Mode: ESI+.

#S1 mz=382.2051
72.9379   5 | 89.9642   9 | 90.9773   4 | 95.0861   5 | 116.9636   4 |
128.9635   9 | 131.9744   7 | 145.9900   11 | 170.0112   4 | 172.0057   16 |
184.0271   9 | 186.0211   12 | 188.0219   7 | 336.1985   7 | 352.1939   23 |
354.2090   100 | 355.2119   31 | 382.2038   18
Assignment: No annotation. Retention time: 6.6 min.

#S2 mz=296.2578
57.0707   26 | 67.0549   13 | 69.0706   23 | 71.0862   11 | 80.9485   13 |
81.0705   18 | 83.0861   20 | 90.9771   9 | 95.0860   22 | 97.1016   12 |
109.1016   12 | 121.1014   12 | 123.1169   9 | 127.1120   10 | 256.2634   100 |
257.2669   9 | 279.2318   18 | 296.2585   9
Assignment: Composition C18H34NO2+; not identified further. Retention time: 6.7 min.
Fragment ions: m/z 57.0707 C4H9+; m/z 67.0549 C5H7+; m/z 69.0706 C5H9+; m/z 71.0862 C5H11+; m/z 81.0705 C6H9+; m/z 83.0861 C6H11+; m/z 95.0860 C7H11+; m/z 97.1016 C7H13+ loss of C11H21NO2; m/z 109.1016 C8H13+ loss of C10H21NO2; m/z 123.1169 C9H15+ loss of C9H19NO2; m/z 127.1120 C8H15O+ loss of C10H19NO; m/z 279.2318 C18H31O2+ loss of NH3; m/z 296.2585 C18H34NO2+ (precursor)

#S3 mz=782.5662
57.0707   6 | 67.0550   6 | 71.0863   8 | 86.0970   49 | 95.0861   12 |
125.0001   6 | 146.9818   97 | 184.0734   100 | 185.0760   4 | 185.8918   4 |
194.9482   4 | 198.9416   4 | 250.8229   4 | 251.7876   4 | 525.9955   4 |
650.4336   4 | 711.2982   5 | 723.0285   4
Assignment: Composition C42H82NNaO8P+; not identified further. Likely class: Glycerophospholipids. Retention time: 6.7 min.
Fragment ions: m/z 57.0707 C4H9+; m/z 67.0550 C5H7+; m/z 71.0863 C5H11+; m/z 86.0970 C5H12N+; m/z 95.0861 C7H11+; m/z 146.9818 C2H5NaO4P+

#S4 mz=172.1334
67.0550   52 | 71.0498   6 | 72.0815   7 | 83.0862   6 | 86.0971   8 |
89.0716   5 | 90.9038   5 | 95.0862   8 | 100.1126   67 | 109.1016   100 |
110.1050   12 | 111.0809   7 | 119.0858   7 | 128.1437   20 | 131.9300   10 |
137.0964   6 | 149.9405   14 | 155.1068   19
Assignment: Composition C9H18NO2+; not identified further. Retention time: 6.7 min.
Fragment ions: m/z 67.0550 C5H7+ loss of C4H11NO2; m/z 71.0498 C4H7O+ loss of C5H11NO; m/z 83.0862 C6H11+ loss of C3H7NO2; m/z 95.0862 C7H11+ loss of C2H7NO2; m/z 109.1016 C8H13+ loss of CH5NO2; m/z 111.0809 C7H11O+ loss of C2H7NO; m/z 119.0858 C9H11+ loss of 2 H2O + NH3; m/z 137.0964 C9H13O+ loss of H2O + NH3; m/z 155.1068 C9H15O2+ loss of NH3

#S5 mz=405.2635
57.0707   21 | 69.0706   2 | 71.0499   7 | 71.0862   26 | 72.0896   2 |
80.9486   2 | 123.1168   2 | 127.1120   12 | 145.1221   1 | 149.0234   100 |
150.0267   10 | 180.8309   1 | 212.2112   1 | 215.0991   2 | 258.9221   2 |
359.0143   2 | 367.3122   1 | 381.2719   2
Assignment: Composition C24H37O5+; not identified further. Likely class: Benzene and substituted derivatives. Retention time: 6.8 min.
Fragment ions: m/z 57.0707 C4H9+; m/z 71.0499 C4H7O+; m/z 71.0862 C5H11+; m/z 127.1120 C8H15O+; m/z 149.0234 C8H5O3+

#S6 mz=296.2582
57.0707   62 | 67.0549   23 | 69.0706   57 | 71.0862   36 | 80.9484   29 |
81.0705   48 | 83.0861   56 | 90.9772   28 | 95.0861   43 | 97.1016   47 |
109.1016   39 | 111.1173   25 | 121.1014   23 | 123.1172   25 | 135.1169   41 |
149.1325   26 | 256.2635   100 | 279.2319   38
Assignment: Composition C18H34NO2+; not identified further. Retention time: 6.9 min.
Fragment ions: m/z 57.0707 C4H9+; m/z 67.0549 C5H7+; m/z 69.0706 C5H9+; m/z 71.0862 C5H11+; m/z 81.0705 C6H9+; m/z 83.0861 C6H11+; m/z 95.0861 C7H11+; m/z 97.1016 C7H13+ loss of C11H21NO2; m/z 109.1016 C8H13+ loss of C10H21NO2; m/z 111.1173 C8H15+ loss of C10H19NO2; m/z 123.1172 C9H15+ loss of C9H19NO2; m/z 135.1169 C10H15+ loss of C8H19NO2; m/z 149.1325 C11H17+ loss of C7H17NO2; m/z 279.2319 C18H31O2+ loss of NH3

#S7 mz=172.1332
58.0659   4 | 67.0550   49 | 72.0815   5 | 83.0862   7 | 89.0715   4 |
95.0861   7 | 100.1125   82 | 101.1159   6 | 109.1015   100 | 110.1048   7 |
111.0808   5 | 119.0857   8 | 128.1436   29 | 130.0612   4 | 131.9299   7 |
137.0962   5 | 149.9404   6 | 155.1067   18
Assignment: Composition C9H18NO2+; not identified further. Retention time: 6.9 min.
Fragment ions: m/z 67.0550 C5H7+ loss of C4H11NO2; m/z 83.0862 C6H11+ loss of C3H7NO2; m/z 95.0861 C7H11+ loss of C2H7NO2; m/z 109.1015 C8H13+ loss of CH5NO2; m/z 111.0808 C7H11O+ loss of C2H7NO; m/z 119.0857 C9H11+ loss of 2 H2O + NH3; m/z 137.0962 C9H13O+ loss of H2O + NH3; m/z 155.1067 C9H15O2+ loss of NH3

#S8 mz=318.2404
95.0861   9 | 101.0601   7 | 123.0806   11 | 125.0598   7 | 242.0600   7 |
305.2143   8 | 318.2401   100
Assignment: Composition C18H33NNaO2+; not identified further. Another ion of the same compound would help confirm this. Retention time: 7.0 min.
Fragment ions: m/z 95.0861 C7H11+; m/z 101.0601 C5H9O2+; m/z 123.0806 C8H11O+ loss of C10H22NNaO; m/z 125.0598 C7H9O2+ loss of C11H24NNa; m/z 318.2401 C18H33NNaO2+ (precursor)

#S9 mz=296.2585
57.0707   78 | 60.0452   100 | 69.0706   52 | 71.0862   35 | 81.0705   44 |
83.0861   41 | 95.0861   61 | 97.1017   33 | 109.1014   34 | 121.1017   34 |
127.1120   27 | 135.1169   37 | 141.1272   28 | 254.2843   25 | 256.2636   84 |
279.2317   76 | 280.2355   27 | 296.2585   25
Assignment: Composition C18H34NO2+; not identified further. Retention time: 7.0 min.
Fragment ions: m/z 57.0707 C4H9+; m/z 69.0706 C5H9+; m/z 71.0862 C5H11+; m/z 81.0705 C6H9+; m/z 83.0861 C6H11+; m/z 95.0861 C7H11+; m/z 97.1017 C7H13+ loss of C11H21NO2; m/z 109.1014 C8H13+ loss of C10H21NO2; m/z 127.1120 C8H15O+ loss of C10H19NO; m/z 135.1169 C10H15+ loss of C8H19NO2; m/z 141.1272 C9H17O+ loss of C9H17NO; m/z 296.2585 C18H34NO2+ (precursor)

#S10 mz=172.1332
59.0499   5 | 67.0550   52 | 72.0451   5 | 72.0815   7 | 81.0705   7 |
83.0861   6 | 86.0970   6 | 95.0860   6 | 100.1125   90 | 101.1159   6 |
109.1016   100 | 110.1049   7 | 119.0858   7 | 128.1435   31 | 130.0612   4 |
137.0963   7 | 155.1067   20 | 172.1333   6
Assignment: Composition C9H18NO2+; not identified further. Retention time: 7.1 min.
Fragment ions: m/z 59.0499 C3H7O+ loss of C6H11NO; m/z 67.0550 C5H7+ loss of C4H11NO2; m/z 81.0705 C6H9+ loss of C3H9NO2; m/z 83.0861 C6H11+ loss of C3H7NO2; m/z 95.0860 C7H11+ loss of C2H7NO2; m/z 109.1016 C8H13+ loss of CH5NO2; m/z 119.0858 C9H11+ loss of 2 H2O + NH3; m/z 137.0963 C9H13O+ loss of H2O + NH3; m/z 155.1067 C9H15O2+ loss of NH3; m/z 172.1333 C9H18NO2+ (precursor)

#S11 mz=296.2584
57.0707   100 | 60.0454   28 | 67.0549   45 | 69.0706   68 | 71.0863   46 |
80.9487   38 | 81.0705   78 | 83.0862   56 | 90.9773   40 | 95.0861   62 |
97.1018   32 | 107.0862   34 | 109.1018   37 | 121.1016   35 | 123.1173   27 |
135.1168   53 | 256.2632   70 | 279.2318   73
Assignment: Composition C18H34NO2+; not identified further. Retention time: 7.2 min.
Fragment ions: m/z 57.0707 C4H9+; m/z 60.0454 C2H6NO+; m/z 67.0549 C5H7+; m/z 69.0706 C5H9+; m/z 71.0863 C5H11+; m/z 81.0705 C6H9+; m/z 83.0862 C6H11+; m/z 95.0861 C7H11+; m/z 97.1018 C7H13+ loss of C11H21NO2; m/z 107.0862 C8H11+ loss of C10H23NO2; m/z 109.1018 C8H13+ loss of C10H21NO2; m/z 123.1173 C9H15+ loss of C9H19NO2; m/z 135.1168 C10H15+ loss of C8H19NO2; m/z 279.2318 C18H31O2+ loss of NH3

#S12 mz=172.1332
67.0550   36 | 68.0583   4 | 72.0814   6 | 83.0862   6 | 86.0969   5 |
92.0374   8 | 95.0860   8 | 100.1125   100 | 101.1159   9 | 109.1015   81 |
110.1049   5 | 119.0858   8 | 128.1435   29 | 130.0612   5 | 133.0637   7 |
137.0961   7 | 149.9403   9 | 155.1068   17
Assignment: Composition C9H18NO2+; not identified further. Retention time: 7.2 min.
Fragment ions: m/z 67.0550 C5H7+ loss of C4H11NO2; m/z 83.0862 C6H11+ loss of C3H7NO2; m/z 95.0860 C7H11+ loss of C2H7NO2; m/z 109.1015 C8H13+ loss of CH5NO2; m/z 119.0858 C9H11+ loss of 2 H2O + NH3; m/z 137.0961 C9H13O+ loss of H2O + NH3; m/z 155.1068 C9H15O2+ loss of NH3

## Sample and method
Instrument: Q Exactive
Study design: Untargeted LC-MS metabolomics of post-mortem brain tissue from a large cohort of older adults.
Run type: blank
Project: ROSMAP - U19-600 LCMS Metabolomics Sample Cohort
